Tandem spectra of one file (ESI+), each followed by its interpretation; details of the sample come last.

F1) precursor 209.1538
57.0708/0.044[C4H9+ loss of C9H12O2] 84.9598/0.048 107.0856/0.049[C8H11+ loss of C5H10O2] 109.0648/1.000[C7H9O+ loss of C6H12O] 109.1012/0.164[C8H13+ loss of C5H8O2] 110.0682/0.043 123.0804/0.107[C8H11O+ loss of C5H10O] 131.0857/0.083[C10H11+ loss of C3H10O2] 135.0804/0.333[C9H11O+ loss of C4H10O] 153.0910/0.072[C9H13O2+ loss of C4H8] 173.1326/0.090[C13H17+ loss of 2 H2O] 191.1430/0.299[C13H19O+ loss of H2O] 209.1537/0.106[C13H21O2+ precursor]
Call: C13H21O2+; most likely C13H20O2 as [M+H]+. No structure assigned. Retention 2.7 min.

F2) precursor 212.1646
67.0546/0.286[C5H7+ loss of C7H15NO2] 69.0702/0.406[C5H9+ loss of C7H13NO2] 81.0701/0.454[C6H9+ loss of C6H13NO2] 83.0857/0.456[C6H11+ loss of C6H11NO2] 93.0700/0.342[C7H9+ loss of C5H13NO2] 95.0492/0.349[C6H7O+ loss of C6H15NO] 95.0854/0.274[C7H11+ loss of C5H11NO2] 107.0856/0.319[C8H11+ loss of C4H11NO2] 109.1012/0.223[C8H13+ loss of C4H9NO2] 121.1012/0.197[C9H13+ loss of C3H9NO2] 123.1168/0.829[C9H15+ loss of C3H7NO2] 137.0961/0.251[C9H13O+ loss of C3H9NO] 149.1325/0.667[C11H17+ loss of CH5NO2] 166.1592/0.800[C11H20N+ loss of CH2O2] 167.1432/0.203[C11H19O+ loss of CH3NO] 179.1068/0.434 184.1695/0.184[C11H22NO+ loss of CO] 212.1646/1.000[C12H22NO2+ precursor]
Call: Composition C12H22NO2+; not identified further. Retention 2.8 min.

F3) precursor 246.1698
95.0493/0.058[C6H7O+ loss of C6H17NO3] 95.0855/0.043[C7H11+ loss of C5H13NO4] 109.1012/1.000[C8H13+ loss of C4H11NO4] 119.0856/0.070[C9H11+ loss of C3H13NO4] 123.1168/0.281[C9H15+ loss of C3H9NO4] 127.1118/0.853[C8H15O+ loss of C4H9NO3] 133.1012/0.048[C10H13+ loss of C2H11NO4] 137.0962/0.172[C9H13O+ loss of C3H11NO3] 151.1117/0.054[C10H15O+ loss of C2H9NO3] 155.1067/0.136[C9H15O2+ loss of C3H9NO2] 161.0961/0.134[C11H13O+ loss of CH11NO3] 173.1174/0.272[C9H17O3+ loss of C3H7NO] 179.1067/0.474[C11H15O2+ loss of CH9NO2] 183.1381/0.040[C11H19O2+ loss of CH5NO2] 197.1173/0.872[C11H17O3+ loss of CH7NO] 198.1206/0.043 211.1330/0.248[C12H19O3+ loss of H2O + NH3] 229.1438/0.046[C12H21O4+ loss of NH3]
Call: Composition C12H24NO4+; not identified further. Likely class: Keto acids and derivatives. Retention 2.8 min.

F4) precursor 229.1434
95.0492/0.052[C6H7O+ loss of C6H14O3] 95.0856/0.044[C7H11+ loss of C5H10O4] 109.1012/1.000[C8H13+ loss of C4H8O4] 110.1045/0.044 119.0855/0.051[C9H11+ loss of C3H10O4] 123.1168/0.172[C9H15+ loss of C3H6O4] 127.1118/0.534[C8H15O+ loss of C4H6O3] 133.1012/0.050[C10H13+ loss of C2H8O4] 137.0962/0.120[C9H13O+ loss of C3H8O3] 155.1065/0.058[C9H15O2+ loss of C3H6O2] 161.0961/0.099[C11H13O+ loss of CH8O3] 173.1173/0.126[C9H17O3+ loss of C3H4O] 179.1068/0.190[C11H15O2+ loss of CH6O2] 197.1172/0.131[C11H17O3+ loss of CH4O]
Call: C12H21O4+; most likely C12H20O4 as [M+H]+. No structure assigned. Likely class: Keto acids and derivatives. Retention 2.8 min.

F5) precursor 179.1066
56.9653/0.666 58.0657/0.168 73.0287/1.000[C3H5O2+ loss of C8H10] 91.0544/0.193[C7H7+ loss of C4H8O2] 95.0492/0.411[C6H7O+ loss of C5H8O] 97.9914/0.234 116.0019/0.279 119.0492/0.497[C8H7O+ loss of C3H8O] 120.0444/0.073 120.0528/0.059 121.1012/0.057[C9H13+ loss of C2H2O2] 133.1013/0.093[C10H13+ loss of CH2O2] 137.0965/0.165[C9H13O+ loss of C2H2O] 147.0440/0.271 155.9748/0.172 161.0964/0.151[C11H13O+ loss of H2O] 161.1328/0.055 179.1058/0.374[C11H15O2+ precursor]
Call: Composition C11H15O2+; not identified further. Retention 2.8 min.

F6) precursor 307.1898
109.0650/0.094[C7H9O+ loss of C11H18O3] 109.1012/1.000[C8H13+ loss of C10H14O4] 123.1168/0.084[C9H15+ loss of C9H12O4] 137.0599/0.072[C8H9O2+ loss of C10H18O2] 151.0754/0.136[C9H11O2+ loss of C9H16O2] 289.1807/0.100[C18H25O3+ loss of H2O] 307.1889/0.319[C18H27O4+ precursor]
Call: Composition C18H27O4+; not identified further. Retention 2.9 min.

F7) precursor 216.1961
55.0547/0.218[C4H7+ loss of C8H19NO2] 57.0704/0.169[C4H9+ loss of C8H17NO2] 69.0702/0.266[C5H9+ loss of C7H17NO2] 81.0700/0.338[C6H9+ loss of C6H17NO2] 83.0857/0.544[C6H11+ loss of C6H15NO2] 93.0701/0.154[C7H9+ loss of C5H17NO2] 95.0856/0.279[C7H11+ loss of C5H15NO2] 97.0650/0.155[C6H9O+ loss of C6H17NO] 97.1012/0.417[C7H13+ loss of C5H13NO2] 107.0856/0.258[C8H11+ loss of C4H15NO2] 109.1012/0.108[C8H13+ loss of C4H13NO2] 111.0804/0.158[C7H11O+ loss of C5H15NO] 121.1011/0.230[C9H13+ loss of C3H13NO2] 125.0960/0.151 135.1168/0.113[C10H15+ loss of C2H11NO2] 163.1482/1.000[C12H19+ loss of 2 H2O + NH3] 181.1587/0.464[C12H21O+ loss of H2O + NH3] 198.1853/0.242[C12H24NO+ loss of H2O]
Call: Composition C12H26NO2+; not identified further. Likely class: Fatty Acyls. Retention 2.9 min.

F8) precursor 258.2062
69.0702/0.047[C5H9+ loss of C9H19NO3] 81.0700/0.056[C6H9+ loss of C8H19NO3] 83.0857/0.044[C6H11+ loss of C8H17NO3] 95.0855/0.127[C7H11+ loss of C7H17NO3] 97.1014/0.049[C7H13+ loss of C7H15NO3] 121.1013/0.071[C9H13+ loss of C5H15NO3] 138.1279/0.051[C9H16N+ loss of C5H12O3] 177.1639/0.088[C13H21+ loss of CH7NO3] 194.1904/0.208[C13H24N+ loss of CH2O2 + H2O] 195.1936/0.062 222.1861/0.046[C14H24NO+ loss of 2 H2O] 240.1959/1.000[C14H26NO2+ loss of H2O] 241.1994/0.312
Call: C14H28NO3+; most likely C14H27NO3 as [M+H]+. No structure assigned. Likely class: Fatty Acyls. Retention 2.9 min.
Ranked candidates for C14H27NO3 [M+H]+: 0.16 14-amino-14-oxotetradecanoic acid, NC(=O)CCCCCCCCCCCCC(=O)O (in silico); 0.84 not listed

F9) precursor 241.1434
81.0701/0.105[C6H9+ loss of C7H12O4] 83.0856/0.297[C6H11+ loss of C7H10O4] 91.0544/0.124[C7H7+ loss of C6H14O4] 93.0700/0.113[C7H9+ loss of C6H12O4] 95.0491/0.197[C6H7O+ loss of C7H14O3] 95.0856/0.194[C7H11+ loss of C6H10O4] 107.0855/0.387[C8H11+ loss of C5H10O4] 109.0647/0.163[C7H9O+ loss of C6H12O3] 111.0805/1.000[C7H11O+ loss of C6H10O3] 121.1014/0.147[C9H13+ loss of C4H8O4] 125.0962/0.169[C8H13O+ loss of C5H8O3] 135.0805/0.105[C9H11O+ loss of C4H10O3] 137.0601/0.113[C8H9O2+ loss of C5H12O2] 149.0965/0.121[C10H13O+ loss of C3H8O3] 153.0911/0.520[C9H13O2+ loss of C4H8O2] 183.1017/0.801[C10H15O3+ loss of C3H6O] 195.1017/0.597[C11H15O3+ loss of C2H6O] 199.1333/0.196[C11H19O3+ loss of C2H2O]
Call: Composition C13H21O4+; not identified further. Retention 2.9 min.

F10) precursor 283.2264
67.0546/0.262[C5H7+] 71.0495/0.406[C4H7O+] 81.0701/0.271[C6H9+] 89.0597/0.384 93.0701/0.189[C7H9+ loss of C10H22O3] 95.0857/0.289[C7H11+ loss of C10H20O3] 99.0804/0.231[C6H11O+ loss of C11H20O2] 109.1013/0.281[C8H13+ loss of C9H18O3] 113.0961/1.000[C7H13O+ loss of C10H18O2] 119.0857/0.213[C9H11+ loss of C8H20O3] 121.1013/0.273[C9H13+ loss of C8H18O3] 133.1011/0.258[C10H13+ loss of C7H18O3] 141.0910/0.280[C8H13O2+ loss of C9H18O] 145.1010/0.183[C11H13+ loss of C6H18O3] 161.1325/0.638 197.1538/0.205[C12H21O2+ loss of C5H10O] 229.1957/0.175[C17H25+ loss of 3 H2O] 265.2155/0.310[C17H29O2+ loss of H2O]
Call: Ion formula probably C17H31O3+. Retention 2.9 min.

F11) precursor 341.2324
81.0699/0.261[C6H9+] 83.0857/0.309[C6H11+] 93.0700/0.252[C7H9+] 95.0491/0.253[C6H7O+] 95.0855/0.305[C7H11+] 97.0648/1.000[C6H9O+] 107.0857/0.330[C8H11+] 111.0806/0.384[C7H11O+] 113.0595/0.152[C6H9O2+] 119.0855/0.274[C9H11+] 135.1168/0.347[C10H15+] 137.0961/0.579[C9H13O+] 161.0962/0.573[C11H13O+ loss of C8H20O4] 189.1125/0.447[C9H17O4+ loss of C10H16O] 273.1846/0.278[C18H25O2+ loss of CH8O3] 291.1951/0.329[C18H27O3+ loss of CH6O2] 305.2110/0.418[C19H29O3+ loss of 2 H2O] 323.2209/0.538[C19H31O4+ loss of H2O]
Call: Composition C19H33O5+; not identified further. Retention 2.9 min.

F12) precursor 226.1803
55.0547/0.112[C4H7+ loss of C9H17NO2] 67.0546/0.101[C5H7+ loss of C8H17NO2] 69.0702/0.132[C5H9+ loss of C8H15NO2] 81.0701/0.305[C6H9+ loss of C7H15NO2] 83.0857/0.323[C6H11+ loss of C7H13NO2] 93.0700/0.116[C7H9+ loss of C6H15NO2] 95.0856/0.263[C7H11+ loss of C6H13NO2] 97.1012/0.184[C7H13+ loss of C6H11NO2] 107.0856/0.195[C8H11+ loss of C5H13NO2] 121.1012/0.179[C9H13+ loss of C4H11NO2] 124.1122/0.091[C8H14N+ loss of C5H10O2] 163.1483/0.380[C12H19+ loss of CH5NO2] 173.1326/0.104 180.1748/0.782[C12H22N+ loss of CH2O2] 181.1589/0.119[C12H21O+ loss of CH3NO] 198.1853/0.108 208.1698/0.093 226.1804/1.000[C13H24NO2+ precursor]
Call: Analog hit: FA 13:1;O2 | [M+H-H2O]+ | delta -0.9840 | +HN -O. 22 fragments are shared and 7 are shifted. That gives C13H24NO2+. Reads as O replaced by NH (such as acid to amide). Treat the relationship as a lead only. Retention 3.0 min.

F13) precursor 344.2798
59.0609/0.064 89.0597/0.074 99.0805/0.054[C6H11O+] 101.0711/0.291 109.1010/0.062[C8H13+] 125.0962/0.794[C8H13O+] 133.0859/0.055 151.1117/0.089[C10H15O+ loss of C9H23NO3] 169.1224/0.153[C10H17O2+ loss of C9H21NO2] 177.1273/0.044[C12H17O+ loss of C7H21NO3] 205.1224/0.056 223.1335/0.059 263.2007/0.269[C17H27O2+ loss of C2H11NO2] 281.2108/1.000[C17H29O3+ loss of C2H9NO] 282.2139/0.121 309.2049/0.054 344.2822/0.044[C19H38NO4+ precursor]
Call: C19H38NO4+; most likely C19H34O4 as [M+NH4]+. No structure assigned. Retention 3.0 min.

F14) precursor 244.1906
81.0701/0.099[C6H9+ loss of C7H17NO3] 83.0857/0.094[C6H11+ loss of C7H15NO3] 95.0856/0.083[C7H11+ loss of C6H15NO3] 97.1012/0.064[C7H13+ loss of C6H13NO3] 107.0856/0.066[C8H11+ loss of C5H15NO3] 121.1012/0.062[C9H13+ loss of C4H13NO3] 163.1483/0.169[C12H19+ loss of CH7NO3] 173.1326/0.050[C13H17+ loss of H9NO3] 180.1748/0.305[C12H22N+ loss of CH2O2 + H2O] 181.1588/0.061[C12H21O+ loss of CH5NO2] 198.1854/0.057[C12H24NO+ loss of CH2O2] 208.1696/0.060[C13H22NO+ loss of 2 H2O] 226.1804/1.000[C13H24NO2+ loss of H2O] 227.1839/0.066
Call: C13H26NO3+; most likely C13H25NO3 as [M+H]+. No structure assigned. Likely class: Fatty Acyls. Retention 3.0 min.
Ranked candidates for C13H25NO3 [M+H]+: 0.21 13-amino-13-oxotridecanoic acid, NC(=O)CCCCCCCCCCCC(=O)O (in silico); 0.79 not listed

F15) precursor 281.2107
55.0183/0.090[C3H3O+] 71.0494/0.045[C4H7O+] 81.0700/0.050[C6H9+] 83.0493/0.080[C5H7O+ loss of C12H22O2] 99.0805/0.086[C6H11O+ loss of C11H18O2] 107.0856/0.055[C8H11+ loss of C9H18O3] 125.0962/1.000[C8H13O+ loss of C9H16O2] 133.1012/0.055[C10H13+ loss of C7H16O3] 151.1119/0.068[C10H15O+ loss of C7H14O2] 169.1224/0.110[C10H17O2+ loss of C7H12O] 177.1275/0.054[C12H17O+ loss of C5H12O2] 263.2004/0.129[C17H27O2+ loss of H2O] 281.2106/0.155[C17H29O3+ precursor]
Call: Composition C17H29O3+; not identified further. Retention 3.0 min.

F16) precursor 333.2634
67.0546/0.383[C5H7+] 69.0702/0.197[C5H9+] 81.0701/0.692[C6H9+] 83.0857/0.144[C6H11+] 93.0700/0.149[C7H9+] 95.0856/0.749[C7H11+] 107.0856/0.146[C8H11+] 109.1013/0.505[C8H13+] 121.1012/0.236[C9H13+] 123.1169/0.252[C9H15+] 133.1013/0.119[C10H13+] 135.1169/0.205[C10H15+ loss of C8H22O5] 137.1327/0.143[C10H17+ loss of C8H20O5] 147.1169/0.145[C11H15+ loss of C7H22O5] 161.1326/0.146[C12H17+ loss of C6H20O5] 243.2108/0.154[C18H27+ loss of H10O5] 261.2212/0.346[C18H29O+ loss of H8O4] 279.2316/1.000[C18H31O2+ loss of 3 H2O]
Call: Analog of 13,14-dihydro Prostaglandin F1-alpha (CCCCCC(O)CCC1C(O)CC(O)C1CCCCCCC(=O)O); mass difference -26.0157, -C2H2. 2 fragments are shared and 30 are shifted. Ion C18H37O5+, neutral C18H36O5. Reads as C2H2 fewer. Treat the relationship as a lead only. Retention 3.0 min.

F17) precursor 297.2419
67.0546/0.353[C5H7+] 69.0702/0.171[C5H9+] 81.0701/0.561[C6H9+] 83.0857/0.123[C6H11+] 93.0700/0.142[C7H9+] 95.0856/0.647[C7H11+] 97.1013/0.134[C7H13+] 107.0856/0.153[C8H11+ loss of C10H22O3] 109.1013/0.454[C8H13+ loss of C10H20O3] 121.1013/0.230[C9H13+ loss of C9H20O3] 123.1168/0.224[C9H15+ loss of C9H18O3] 133.0650/0.225[C9H9O+ loss of C9H24O2] 135.1169/0.196[C10H15+ loss of C8H18O3] 161.1324/0.135[C12H17+ loss of C6H16O3] 261.2211/0.290[C18H29O+ loss of 2 H2O] 279.2316/1.000[C18H31O2+ loss of H2O] 280.2351/0.129 297.2413/0.126[C18H33O3+ precursor]
Call: Composition C18H33O3+; not identified further. Retention 3.0 min.

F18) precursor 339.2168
55.0183/0.072[C3H3O+] 97.0648/1.000[C6H9O+] 98.0683/0.049 109.0647/0.071[C7H9O+] 149.0963/0.048[C10H13O+ loss of C9H18O4] 205.1223/0.050[C13H17O2+ loss of C6H14O3] 223.1331/0.221[C13H19O3+ loss of C6H12O2] 237.1486/0.044[C14H21O3+ loss of C5H10O2] 271.1689/0.070[C18H23O2+ loss of CH8O3] 289.1796/0.232[C18H25O3+ loss of CH6O2] 307.1899/0.074[C18H27O4+ loss of CH4O] 321.2049/0.063
Call: Composition C19H31O5+; not identified further. Retention 3.1 min.

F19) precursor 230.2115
55.0547/0.221[C4H7+ loss of C9H21NO2] 57.0704/0.202[C4H9+ loss of C9H19NO2] 69.0702/0.450[C5H9+ loss of C8H19NO2] 81.0700/0.308[C6H9+ loss of C7H19NO2] 83.0856/0.475[C6H11+ loss of C7H17NO2] 95.0856/0.572[C7H11+ loss of C6H17NO2] 97.0646/0.218[C6H9O+ loss of C7H19NO] 97.1012/0.478[C7H13+ loss of C6H15NO2] 107.0856/0.202[C8H11+ loss of C5H17NO2] 109.1014/0.221[C8H13+ loss of C5H15NO2] 111.0803/0.222[C7H11O+ loss of C6H17NO] 111.1172/0.204[C8H15+ loss of C5H13NO2] 121.1012/0.464[C9H13+ loss of C4H15NO2] 135.1168/0.312[C10H15+ loss of C3H13NO2] 139.1115/0.196 177.1639/1.000[C13H21+ loss of 2 H2O + NH3] 195.1742/0.536[C13H23O+ loss of H2O + NH3] 212.2010/0.323[C13H26NO+ loss of H2O]
Call: Composition C13H28NO2+; not identified further. Likely class: Fatty Acyls. Retention 3.1 min.

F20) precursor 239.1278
57.0341/0.041[C3H5O+ loss of C10H14O3] 59.0496/0.885[C3H7O+ loss of C10H12O3] 89.0598/0.195[C4H9O2+ loss of C9H10O2] 105.0335/1.000[C7H5O+ loss of C6H14O3] 123.0445/0.046[C7H7O2+ loss of C6H12O2] 133.0860/0.098[C6H13O3+ loss of C7H6O] 163.0754/0.894[C10H11O2+ loss of C3H8O2] 164.0795/0.046
Call: C13H19O4+; most likely C13H18O4 as [M+H]+. No structure assigned. Retention 3.1 min.
Ranked candidates for C13H18O4 [M+H]+: 0.14 2-[2-(2-methoxyethoxy)ethoxy]-1-phenylethanone, COCCOCCOCC(=O)c1ccccc1; 0.09 1-(2-hydroxypropoxy)propan-2-yl benzoate, CC(O)COCC(C)OC(=O)c1ccccc1; 0.77 not listed

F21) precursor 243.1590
95.0491/0.089[C6H7O+ loss of C7H16O3] 95.0855/0.069[C7H11+ loss of C6H12O4] 109.1012/1.000[C8H13+ loss of C5H10O4] 110.1044/0.042 119.0856/0.046[C9H11+ loss of C4H12O4] 123.1168/0.162[C9H15+ loss of C4H8O4] 127.1118/0.553[C8H15O+ loss of C5H8O3] 133.1014/0.055[C10H13+ loss of C3H10O4] 137.0961/0.141[C9H13O+ loss of C4H10O3] 155.1065/0.063[C9H15O2+ loss of C4H8O2] 161.0964/0.085[C11H13O+ loss of C2H10O3] 173.1174/0.145[C9H17O3+ loss of C4H6O] 179.1067/0.307[C11H15O2+ loss of C2H8O2] 197.1172/0.154[C11H17O3+ loss of C2H6O] 225.1485/0.040[C13H21O3+ loss of H2O]
Call: C13H23O4+; most likely C13H22O4 as [M+H]+. No structure assigned. Retention 3.1 min.
Ranked candidates for C13H22O4 [M+H]+: 0.05 CCOC(=O)CC12OC(CCC1C)C(C)(C)O2; 0.03 ethyl 3-methyl-2-(6-oxoheptyl)oxirane-2-carboxylate, CCOC(=O)C1(CCCCCC(C)=O)OC1C; 0.92 not listed

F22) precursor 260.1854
95.0856/0.104[C7H11+ loss of C6H15NO4] 109.1012/1.000[C8H13+ loss of C5H13NO4] 119.0859/0.103[C9H11+ loss of C4H15NO4] 123.1169/0.288[C9H15+ loss of C4H11NO4] 127.1118/0.699[C8H15O+ loss of C5H11NO3] 133.1018/0.050[C10H13+ loss of C3H13NO4] 137.0965/0.154[C9H13O+ loss of C4H13NO3] 155.1068/0.149[C9H15O2+ loss of C4H11NO2] 161.0966/0.061[C11H13O+ loss of C2H13NO3] 173.1174/0.214[C9H17O3+ loss of C4H9NO] 179.1068/0.652[C11H15O2+ loss of C2H11NO2] 197.1172/0.754[C11H17O3+ loss of C2H9NO] 198.1215/0.046 225.1483/0.254[C13H21O3+ loss of H2O + NH3] 243.1600/0.059[C13H23O4+ loss of NH3]
Call: Composition C13H26NO4+; not identified further. Retention 3.1 min.

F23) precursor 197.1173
69.0702/0.048[C5H9+ loss of C6H8O3] 72.9374/0.052 73.0288/0.118[C3H5O2+ loss of C8H12O] 74.9313/0.064 81.0700/0.064[C6H9+ loss of C5H8O3] 95.0855/0.109[C7H11+ loss of C4H6O3] 109.1013/1.000[C8H13+ loss of C3H4O3] 113.9637/0.304 119.0857/0.068[C9H11+ loss of C2H6O3] 123.1167/0.048[C9H15+ loss of C2H2O3] 126.9553/0.053 127.1119/0.142[C8H15O+ loss of C3H2O2] 131.9743/0.132 135.1173/0.059[C10H15+ loss of CH2O3] 137.0965/0.063[C9H13O+ loss of C2H4O2] 153.1385/0.132 179.1070/0.149[C11H15O2+ loss of H2O] 197.1182/0.050[C11H17O3+ precursor]
Call: Composition C11H17O3+; not identified further. Retention 3.1 min.

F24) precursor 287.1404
57.0704/0.213[C4H9+] 175.0156/1.000[C6H8O4P+ loss of C8H16] 231.0783/0.261[C10H16O4P+ loss of C4H8]
Call: C14H24O4P+; most likely C14H23O4P as [M+H]+. No structure assigned. Retention 3.1 min.
Ranked candidates for C14H23O4P [M+H]+: 0.30 (2,4-ditert-butylphenyl) dihydrogen phosphate, CC(C)(C)c1ccc(OP(=O)(O)O)c(C(C)(C)C)c1; 0.20 (3,5-ditert-butylphenyl) dihydrogen phosphate, CC(C)(C)c1cc(OP(=O)(O)O)cc(C(C)(C)C)c1; 0.50 not listed

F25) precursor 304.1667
57.0704/0.236[C4H9+] 69.0704/0.076[C5H9+] 91.0542/0.047[C7H7+] 106.0864/0.161 175.0157/1.000[C6H8O4P+ loss of C8H19N] 231.0784/0.830[C10H16O4P+ loss of C4H11N] 286.2744/0.088 287.1388/0.133
Call: C14H27NO4P+; most likely C14H23O4P as [M+NH4]+. No structure assigned. Retention 3.2 min.
Ranked candidates for C14H23O4P [M+NH4]+: 0.10 dibutyl phenyl phosphate, CCCCOP(=O)(OCCCC)Oc1ccccc1; 0.09 (2,4-ditert-butylphenyl) dihydrogen phosphate, CC(C)(C)c1ccc(OP(=O)(O)O)c(C(C)(C)C)c1; 0.05 (3,5-ditert-butylphenyl) dihydrogen phosphate, CC(C)(C)c1cc(OP(=O)(O)O)cc(C(C)(C)C)c1; 0.76 not listed

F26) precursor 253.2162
55.0547/0.401[C4H7+ loss of C12H22O2] 67.0546/0.340[C5H7+ loss of C11H22O2] 69.0702/1.000[C5H9+ loss of C11H20O2] 81.0701/0.741[C6H9+ loss of C10H20O2] 83.0857/0.795[C6H11+ loss of C10H18O2] 95.0856/0.747[C7H11+ loss of C9H18O2] 97.1012/0.789[C7H13+ loss of C9H16O2] 109.1013/0.459[C8H13+ loss of C8H16O2] 111.1169/0.343[C8H15+ loss of C8H14O2] 119.0856/0.307[C9H11+ loss of C7H18O2] 121.1012/0.462[C9H13+ loss of C7H16O2] 133.1012/0.380[C10H13+ loss of C6H16O2] 135.1168/0.523[C10H15+ loss of C6H14O2] 147.1169/0.333 161.1325/0.287 217.1953/0.701[C16H25+ loss of 2 H2O] 235.2059/0.444[C16H27O+ loss of H2O] 253.2160/0.342[C16H29O2+ precursor]
Call: Composition C16H29O2+; not identified further. Likely class: Fatty Acyls. Retention 3.2 min.

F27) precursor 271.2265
55.0547/0.431[C4H7+] 67.0546/0.374[C5H7+] 69.0702/1.000[C5H9+] 81.0701/0.741[C6H9+ loss of C10H22O3] 83.0857/0.798[C6H11+ loss of C10H20O3] 95.0856/0.910[C7H11+ loss of C9H20O3] 97.1012/0.941[C7H13+ loss of C9H18O3] 109.1013/0.520[C8H13+ loss of C8H18O3] 111.1168/0.385[C8H15+ loss of C8H16O3] 119.0856/0.257[C9H11+ loss of C7H20O3] 121.1012/0.544[C9H13+ loss of C7H18O3] 123.1170/0.287[C9H15+ loss of C7H16O3] 133.1012/0.425[C10H13+ loss of C6H18O3] 135.1169/0.639[C10H15+ loss of C6H16O3] 147.1169/0.335[C11H15+ loss of C5H16O3] 161.1329/0.377 217.1953/0.771[C16H25+ loss of 3 H2O] 235.2054/0.442[C16H27O+ loss of 2 H2O]
Call: Level 3: related to the [M+H]+ ion of 16-hydroxypalmitic acid, O=C(O)CCCCCCCCCCCCCCCO, with -H2 (-2.0157 Da). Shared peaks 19, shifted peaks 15. That gives C16H30O3 ([M+H]+). Suggests two fewer hydrogens (one more ring or double bond). The formula is firmer than the structure. Retention 3.2 min.

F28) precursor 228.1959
55.0547/0.181[C4H7+ loss of C9H19NO2] 67.0546/0.299[C5H7+ loss of C8H19NO2] 69.0702/0.219[C5H9+ loss of C8H17NO2] 81.0701/0.420[C6H9+ loss of C7H17NO2] 83.0857/0.442[C6H11+ loss of C7H15NO2] 93.0700/0.121[C7H9+ loss of C6H17NO2] 95.0856/1.000[C7H11+ loss of C6H15NO2] 97.0650/0.090[C6H9O+ loss of C7H17NO] 97.1012/0.304[C7H13+ loss of C6H13NO2] 109.1013/0.601[C8H13+ loss of C5H13NO2] 111.0806/0.085[C7H11O+ loss of C6H15NO] 119.0857/0.167[C9H11+ loss of C4H15NO2] 133.1011/0.202[C10H13+ loss of C3H13NO2] 147.1170/0.117[C11H15+ loss of C2H11NO2] 151.1482/0.125[C11H19+ loss of C2H7NO2] 175.1483/0.592[C13H19+ loss of 2 H2O + NH3] 193.1590/0.251[C13H21O+ loss of H2O + NH3] 228.1961/0.120[C13H26NO2+ precursor]
Call: Composition C13H26NO2+; not identified further. Likely class: Fatty Acyls. Retention 3.2 min.

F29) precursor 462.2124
69.0338/0.302[C4H5O+] 83.0492/0.050[C5H7O+] 89.0600/0.087[C4H9O2+] 111.0442/0.085[C6H7O2+] 119.0855/1.000[C9H11+] 129.0547/0.147[C6H9O3+] 133.0650/0.391[C9H9O+] 135.0808/0.230[C9H11O+] 147.0652/0.313[C6H11O4+] 149.0600/0.187[C9H9O2+] 165.0547/0.045[C9H9O3+] 311.1130/0.048[C15H19O7+ loss of C9H13NO]
Call: C24H32NO8+; most likely C24H28O8 as [M+NH4]+. No structure assigned. Retention 3.2 min.

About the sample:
Source given for the study: environmental samples
Mass spectrometer: Q Exactive
Preparation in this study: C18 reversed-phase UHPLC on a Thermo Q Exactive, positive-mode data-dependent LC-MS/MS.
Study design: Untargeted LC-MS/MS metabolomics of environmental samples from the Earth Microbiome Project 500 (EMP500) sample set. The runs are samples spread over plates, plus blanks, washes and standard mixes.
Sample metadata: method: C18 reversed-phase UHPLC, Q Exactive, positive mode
Title: EMP 500 Metabolomics
Keywords: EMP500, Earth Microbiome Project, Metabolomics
